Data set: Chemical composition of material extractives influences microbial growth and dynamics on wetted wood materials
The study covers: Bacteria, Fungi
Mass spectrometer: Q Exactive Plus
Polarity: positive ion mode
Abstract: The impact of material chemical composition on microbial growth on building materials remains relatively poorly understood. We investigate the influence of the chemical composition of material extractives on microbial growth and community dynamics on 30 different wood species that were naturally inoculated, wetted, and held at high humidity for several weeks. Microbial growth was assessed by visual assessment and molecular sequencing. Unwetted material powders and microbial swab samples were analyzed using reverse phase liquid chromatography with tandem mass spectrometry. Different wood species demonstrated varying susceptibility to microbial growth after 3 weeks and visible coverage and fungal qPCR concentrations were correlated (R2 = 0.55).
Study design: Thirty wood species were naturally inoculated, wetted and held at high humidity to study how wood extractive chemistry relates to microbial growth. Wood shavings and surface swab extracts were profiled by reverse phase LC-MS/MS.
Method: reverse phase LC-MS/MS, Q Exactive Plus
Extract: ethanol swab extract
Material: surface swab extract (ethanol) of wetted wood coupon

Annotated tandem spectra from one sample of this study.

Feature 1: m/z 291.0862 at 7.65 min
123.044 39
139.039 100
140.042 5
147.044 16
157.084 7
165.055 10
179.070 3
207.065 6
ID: [M+H]+, C15H14O6, Oc1cc(O)c2c(c1)OC(c1ccc(O)c(O)c1)C(O)C2, epicatechin [level 2] Alternative with the same formula: 3`,4,4`,5,7-Pentahydroxyflavan (Oc1cc(O)c2c(c1)OC(c1ccc(O)c(O)c1)CC2O). Compound class: Phenylpropanoids and polyketides > Flavonoids.
Fragment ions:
- m/z 123.044 C7H7O2+
- m/z 139.039 C7H7O3+
- m/z 147.044 C9H7O2+
- m/z 165.055 C9H9O3+
- m/z 179.070 C10H11O3+
- m/z 207.065 C11H11O4+ (C4H4O2 lost)

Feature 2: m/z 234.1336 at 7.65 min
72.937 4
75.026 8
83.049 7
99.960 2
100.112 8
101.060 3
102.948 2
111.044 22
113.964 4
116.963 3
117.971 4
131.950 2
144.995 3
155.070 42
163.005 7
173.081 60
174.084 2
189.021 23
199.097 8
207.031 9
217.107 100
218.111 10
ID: Composition C10H20NO5+; not identified further. Estimated probability 1.00.
Fragment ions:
- m/z 83.049 C5H7O+
- m/z 111.044 C6H7O2+
- m/z 155.070 C8H11O3+ (C2H9NO2 lost)
- m/z 173.081 C8H13O4+ (C2H7NO lost)
- m/z 199.097 C10H15O4+ (H2O + NH3 lost)
- m/z 217.107 C10H17O5+ (NH3 lost)

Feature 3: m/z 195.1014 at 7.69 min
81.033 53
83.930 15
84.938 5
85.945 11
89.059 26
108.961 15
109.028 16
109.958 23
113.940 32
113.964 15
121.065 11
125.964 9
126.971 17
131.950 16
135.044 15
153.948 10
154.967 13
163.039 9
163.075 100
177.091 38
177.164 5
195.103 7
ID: C11H15O3+; most likely C11H14O3 as [M+H]+. No structure assigned. Estimated probability 0.92.
Fragment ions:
- m/z 81.033 C5H5O+
- m/z 109.028 C6H5O2+ (C5H10O lost)
- m/z 121.065 C8H9O+ (C3H6O2 lost)
- m/z 135.044 C8H7O2+ (C3H8O lost)
- m/z 163.075 C10H11O2+ (CH4O lost)
- m/z 177.091 C11H13O2+ (H2O lost)
- m/z 195.103 C11H15O3+ (precursor)

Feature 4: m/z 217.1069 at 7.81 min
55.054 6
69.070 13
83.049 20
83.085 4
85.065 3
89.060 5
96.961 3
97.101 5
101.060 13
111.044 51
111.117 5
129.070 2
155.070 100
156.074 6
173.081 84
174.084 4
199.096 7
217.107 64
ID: Composition C10H17O5+; not identified further. Estimated probability 0.99.
Fragment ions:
- m/z 55.054 C4H7+
- m/z 69.070 C5H9+
- m/z 83.049 C5H7O+
- m/z 89.060 C4H9O2+
- m/z 97.101 C7H13+
- m/z 101.060 C5H9O2+
- m/z 111.044 C6H7O2+
- m/z 111.117 C8H15+
- m/z 155.070 C8H11O3+ (C2H6O2 lost)
- m/z 173.081 C8H13O4+ (C2H4O lost)
- m/z 199.096 C10H15O4+ (H2O lost)
- m/z 217.107 C10H17O5+ (precursor)

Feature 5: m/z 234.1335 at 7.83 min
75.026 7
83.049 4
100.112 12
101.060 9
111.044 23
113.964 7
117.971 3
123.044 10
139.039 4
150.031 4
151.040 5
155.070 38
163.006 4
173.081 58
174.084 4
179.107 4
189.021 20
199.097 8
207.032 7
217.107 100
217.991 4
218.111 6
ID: Composition C10H20NO5+; not identified further. Estimated probability 1.00.
Fragment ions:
- m/z 101.060 C5H9O2+
- m/z 111.044 C6H7O2+
- m/z 123.044 C7H7O2+
- m/z 155.070 C8H11O3+ (C2H9NO2 lost)
- m/z 173.081 C8H13O4+ (C2H7NO lost)
- m/z 199.097 C10H15O4+ (H2O + NH3 lost)
- m/z 217.107 C10H17O5+ (NH3 lost)

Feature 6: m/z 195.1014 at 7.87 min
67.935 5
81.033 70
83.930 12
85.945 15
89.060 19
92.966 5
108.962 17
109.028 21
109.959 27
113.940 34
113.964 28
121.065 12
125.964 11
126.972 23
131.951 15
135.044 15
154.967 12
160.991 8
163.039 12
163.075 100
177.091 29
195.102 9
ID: C11H15O3+; most likely C11H14O3 as [M+H]+. No structure assigned. Estimated probability 0.92.
Fragment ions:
- m/z 81.033 C5H5O+
- m/z 109.028 C6H5O2+ (C5H10O lost)
- m/z 121.065 C8H9O+ (C3H6O2 lost)
- m/z 135.044 C8H7O2+ (C3H8O lost)
- m/z 163.075 C10H11O2+ (CH4O lost)
- m/z 177.091 C11H13O2+ (H2O lost)
- m/z 195.102 C11H15O3+ (precursor)

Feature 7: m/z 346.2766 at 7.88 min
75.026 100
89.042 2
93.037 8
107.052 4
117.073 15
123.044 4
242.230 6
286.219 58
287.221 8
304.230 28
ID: Unassigned.

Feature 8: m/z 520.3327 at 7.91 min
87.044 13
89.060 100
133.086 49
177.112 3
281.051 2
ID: C22H46O12, seen as [M+NH4]+; assigned to undecaethylene glycol, OCCOCCOCCOCCOCCOCCOCCOCCOCCOCCOCCO. Estimated probability 0.95.
Fragment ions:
- m/z 87.044 C4H7O2+
- m/z 89.060 C4H9O2+ (piece *CCOCCO)
- m/z 133.086 C6H13O3+ (piece *CCOCCOCCO)
Chance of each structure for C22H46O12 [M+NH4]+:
- undecaethylene glycol, OCCOCCOCCOCCOCCOCCOCCOCCOCCOCCOCCO, p=95%
- other, p=5%

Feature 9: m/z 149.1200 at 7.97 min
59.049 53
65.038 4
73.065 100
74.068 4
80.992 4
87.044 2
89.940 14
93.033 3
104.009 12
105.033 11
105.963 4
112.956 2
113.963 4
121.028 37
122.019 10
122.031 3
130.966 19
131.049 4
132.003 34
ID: No annotation.

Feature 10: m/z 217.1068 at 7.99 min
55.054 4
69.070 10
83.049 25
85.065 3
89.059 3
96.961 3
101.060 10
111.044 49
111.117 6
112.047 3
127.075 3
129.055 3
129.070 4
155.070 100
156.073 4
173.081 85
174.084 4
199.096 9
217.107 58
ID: Composition C10H17O5+; not identified further. Estimated probability 0.99.
Fragment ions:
- m/z 69.070 C5H9+
- m/z 83.049 C5H7O+
- m/z 101.060 C5H9O2+
- m/z 111.044 C6H7O2+
- m/z 111.117 C8H15+
- m/z 155.070 C8H11O3+ (C2H6O2 lost)
- m/z 173.081 C8H13O4+ (C2H4O lost)
- m/z 199.096 C10H15O4+ (H2O lost)
- m/z 217.107 C10H17O5+ (precursor)

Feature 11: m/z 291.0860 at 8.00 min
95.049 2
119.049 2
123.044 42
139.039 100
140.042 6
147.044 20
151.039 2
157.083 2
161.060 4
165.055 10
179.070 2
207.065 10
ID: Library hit: epicatechin; C15H14O6; [M+H]+; Oc1cc(O)c2c(c1)OC(c1ccc(O)c(O)c1)C(O)C2. Ambiguous: 3`,4,4`,5,7-Pentahydroxyflavan (Oc1cc(O)c2c(c1)OC(c1ccc(O)c(O)c1)CC2O) fits too. (Flavonoids).
Fragment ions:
- m/z 95.049 C6H7O+
- m/z 119.049 C8H7O+
- m/z 123.044 C7H7O2+
- m/z 139.039 C7H7O3+
- m/z 147.044 C9H7O2+
- m/z 151.039 C8H7O3+
- m/z 161.060 C10H9O2+
- m/z 165.055 C9H9O3+
- m/z 179.070 C10H11O3+
- m/z 207.065 C11H11O4+ (C4H4O2 lost)

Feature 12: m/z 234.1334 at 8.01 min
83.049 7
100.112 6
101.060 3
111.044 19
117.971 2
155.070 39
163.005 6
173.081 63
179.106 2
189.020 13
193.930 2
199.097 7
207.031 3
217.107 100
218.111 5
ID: Composition C10H20NO5+; not identified further. Estimated probability 1.00.
Fragment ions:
- m/z 83.049 C5H7O+
- m/z 111.044 C6H7O2+
- m/z 155.070 C8H11O3+ (C2H9NO2 lost)
- m/z 173.081 C8H13O4+ (C2H7NO lost)
- m/z 199.097 C10H15O4+ (H2O + NH3 lost)
- m/z 217.107 C10H17O5+ (NH3 lost)

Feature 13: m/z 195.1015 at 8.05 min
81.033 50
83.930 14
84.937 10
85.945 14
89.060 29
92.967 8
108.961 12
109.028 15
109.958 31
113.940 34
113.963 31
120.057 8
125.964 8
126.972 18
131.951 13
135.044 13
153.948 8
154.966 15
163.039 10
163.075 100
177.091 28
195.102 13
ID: C11H15O3+; most likely C11H14O3 as [M+H]+. No structure assigned. Estimated probability 0.92.
Fragment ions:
- m/z 81.033 C5H5O+
- m/z 109.028 C6H5O2+ (C5H10O lost)
- m/z 135.044 C8H7O2+ (C3H8O lost)
- m/z 163.075 C10H11O2+ (CH4O lost)
- m/z 177.091 C11H13O2+ (H2O lost)
- m/z 195.102 C11H15O3+ (precursor)

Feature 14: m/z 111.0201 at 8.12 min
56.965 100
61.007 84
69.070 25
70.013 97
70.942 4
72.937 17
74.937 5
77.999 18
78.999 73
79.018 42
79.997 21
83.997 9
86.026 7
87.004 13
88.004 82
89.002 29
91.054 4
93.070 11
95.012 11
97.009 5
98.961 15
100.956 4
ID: Unknown.

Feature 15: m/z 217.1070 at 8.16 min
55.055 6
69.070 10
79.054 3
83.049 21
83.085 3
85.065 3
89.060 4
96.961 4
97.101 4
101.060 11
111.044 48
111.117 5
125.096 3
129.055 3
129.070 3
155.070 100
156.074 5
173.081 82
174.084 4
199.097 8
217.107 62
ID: Composition C10H17O5+; not identified further. Estimated probability 0.99.
Fragment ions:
- m/z 55.055 C4H7+
- m/z 69.070 C5H9+
- m/z 83.049 C5H7O+
- m/z 101.060 C5H9O2+
- m/z 111.044 C6H7O2+
- m/z 111.117 C8H15+
- m/z 155.070 C8H11O3+ (C2H6O2 lost)
- m/z 173.081 C8H13O4+ (C2H4O lost)
- m/z 199.097 C10H15O4+ (H2O lost)
- m/z 217.107 C10H17O5+ (precursor)

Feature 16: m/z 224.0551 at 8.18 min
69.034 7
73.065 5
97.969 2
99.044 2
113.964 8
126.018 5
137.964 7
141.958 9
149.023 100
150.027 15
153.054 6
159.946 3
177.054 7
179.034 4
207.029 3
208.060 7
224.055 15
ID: Composition C10H10NO5+; not identified further. Estimated probability 0.99.
Fragment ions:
- m/z 69.034 C4H5O+
- m/z 126.018 C5H4NO3+ (C5H6O2 lost)
- m/z 149.023 C8H5O3+ (C2H5NO2 lost)
- m/z 153.054 C8H9O3+ (C2HNO2 lost)
- m/z 224.055 C10H10NO5+ (precursor)

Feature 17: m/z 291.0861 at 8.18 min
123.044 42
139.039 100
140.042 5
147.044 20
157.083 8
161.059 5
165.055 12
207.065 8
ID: Neutral formula C15H14O6 ([M+H]+); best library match epicatechin, SMILES c1(O)cc(C2Oc3cc(O)cc(O)c3CC2O)ccc1O. Alternative with the same formula: 3`,4,4`,5,7-Pentahydroxyflavan (Oc1cc(O)c2c(c1)OC(c1ccc(O)c(O)c1)CC2O).
Fragment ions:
- m/z 123.044 C7H7O2+
- m/z 139.039 C7H7O3+
- m/z 147.044 C9H7O2+
- m/z 161.059 C10H9O2+
- m/z 165.055 C9H9O3+
- m/z 207.065 C11H11O4+ (C4H4O2 lost)

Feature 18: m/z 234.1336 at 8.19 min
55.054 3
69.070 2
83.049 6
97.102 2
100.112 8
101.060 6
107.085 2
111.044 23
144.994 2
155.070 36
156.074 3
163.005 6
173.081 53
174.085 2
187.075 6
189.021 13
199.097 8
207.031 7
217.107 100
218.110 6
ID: Composition C10H20NO5+; not identified further. Estimated probability 1.00.
Fragment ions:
- m/z 83.049 C5H7O+
- m/z 101.060 C5H9O2+
- m/z 111.044 C6H7O2+
- m/z 155.070 C8H11O3+ (C2H9NO2 lost)
- m/z 173.081 C8H13O4+ (C2H7NO lost)
- m/z 199.097 C10H15O4+ (H2O + NH3 lost)
- m/z 217.107 C10H17O5+ (NH3 lost)

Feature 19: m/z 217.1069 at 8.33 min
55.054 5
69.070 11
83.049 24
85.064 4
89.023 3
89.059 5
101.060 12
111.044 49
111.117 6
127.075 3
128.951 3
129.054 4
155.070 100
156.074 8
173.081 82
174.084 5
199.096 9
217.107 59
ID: Composition C10H17O5+; not identified further. Estimated probability 0.99.
Fragment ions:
- m/z 55.054 C4H7+
- m/z 69.070 C5H9+
- m/z 83.049 C5H7O+
- m/z 89.059 C4H9O2+
- m/z 101.060 C5H9O2+
- m/z 111.044 C6H7O2+
- m/z 111.117 C8H15+
- m/z 155.070 C8H11O3+ (C2H6O2 lost)
- m/z 173.081 C8H13O4+ (C2H4O lost)
- m/z 199.096 C10H15O4+ (H2O lost)
- m/z 217.107 C10H17O5+ (precursor)

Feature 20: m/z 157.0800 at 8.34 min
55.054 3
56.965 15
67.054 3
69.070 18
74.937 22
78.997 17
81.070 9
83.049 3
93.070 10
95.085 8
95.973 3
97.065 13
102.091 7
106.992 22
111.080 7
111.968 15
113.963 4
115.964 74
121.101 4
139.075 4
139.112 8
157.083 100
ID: No annotation.

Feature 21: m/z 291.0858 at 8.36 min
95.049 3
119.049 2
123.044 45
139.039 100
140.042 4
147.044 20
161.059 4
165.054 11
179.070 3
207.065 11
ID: C15H14O6, seen as [M+H]+. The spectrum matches epicatechin, Oc1cc(O)c2c(c1)OC(c1ccc(O)c(O)c1)C(O)C2 (MSI level 2). Ambiguous: 3`,4,4`,5,7-Pentahydroxyflavan (Oc1cc(O)c2c(c1)OC(c1ccc(O)c(O)c1)CC2O) fits too. Compound class: Phenylpropanoids and polyketides > Flavonoids.
Fragment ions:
- m/z 95.049 C6H7O+
- m/z 119.049 C8H7O+
- m/z 123.044 C7H7O2+
- m/z 139.039 C7H7O3+
- m/z 147.044 C9H7O2+
- m/z 161.059 C10H9O2+
- m/z 165.054 C9H9O3+
- m/z 179.070 C10H11O3+
- m/z 207.065 C11H11O4+ (C4H4O2 lost)

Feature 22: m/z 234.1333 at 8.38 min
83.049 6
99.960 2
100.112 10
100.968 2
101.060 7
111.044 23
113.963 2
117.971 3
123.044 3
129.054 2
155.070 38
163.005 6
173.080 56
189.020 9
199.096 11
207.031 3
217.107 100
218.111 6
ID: Composition C10H20NO5+; not identified further. Estimated probability 1.00.
Fragment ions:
- m/z 83.049 C5H7O+
- m/z 101.060 C5H9O2+
- m/z 111.044 C6H7O2+
- m/z 155.070 C8H11O3+ (C2H9NO2 lost)
- m/z 173.080 C8H13O4+ (C2H7NO lost)
- m/z 199.096 C10H15O4+ (H2O + NH3 lost)
- m/z 217.107 C10H17O5+ (NH3 lost)

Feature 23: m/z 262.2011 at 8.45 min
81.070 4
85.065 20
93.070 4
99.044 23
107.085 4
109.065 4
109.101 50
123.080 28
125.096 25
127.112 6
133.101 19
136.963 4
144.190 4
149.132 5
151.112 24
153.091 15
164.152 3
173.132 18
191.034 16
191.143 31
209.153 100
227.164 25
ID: C13H28NO4+; most likely C13H24O4 as [M+NH4]+. No structure assigned. Estimated probability 0.95.
Fragment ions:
- m/z 81.070 C6H9+
- m/z 85.065 C5H9O+
- m/z 93.070 C7H9+
- m/z 99.044 C5H7O2+
- m/z 107.085 C8H11+
- m/z 109.101 C8H13+
- m/z 123.080 C8H11O+
- m/z 125.096 C8H13O+
- m/z 127.112 C8H15O+
- m/z 133.101 C10H13+
- m/z 149.132 C11H17+
- m/z 151.112 C10H15O+
- m/z 173.132 C13H17+ (H11NO4 lost)
- m/z 191.143 C13H19O+ (H9NO3 lost)
- m/z 209.153 C13H21O2+ (2 H2O + NH3 lost)
- m/z 227.164 C13H23O3+ (H2O + NH3 lost)

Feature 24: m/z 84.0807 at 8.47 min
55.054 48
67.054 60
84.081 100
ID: Composition C5H10N+; not identified further. Estimated probability 1.00.
Fragment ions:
- m/z 55.054 C4H7+ (CH3N lost)
- m/z 67.054 C5H7+ (NH3 lost)
- m/z 84.081 C5H10N+ (precursor)

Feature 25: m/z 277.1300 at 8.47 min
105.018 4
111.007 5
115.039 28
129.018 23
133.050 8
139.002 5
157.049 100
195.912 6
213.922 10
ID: Putatively Triethyl citrate (C12H20O7, [M+H]+): CCOC(=O)CC(O)(CC(=O)OCC)C(=O)OCC. Compound class: Organic acids and derivatives > Carboxylic acids and derivatives.
Fragment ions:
- m/z 105.018 C3H5O4+
- m/z 111.007 C5H3O3+
- m/z 115.039 C5H7O3+
- m/z 129.018 C5H5O4+
- m/z 133.050 C5H9O4+
- m/z 157.049 C7H9O4+
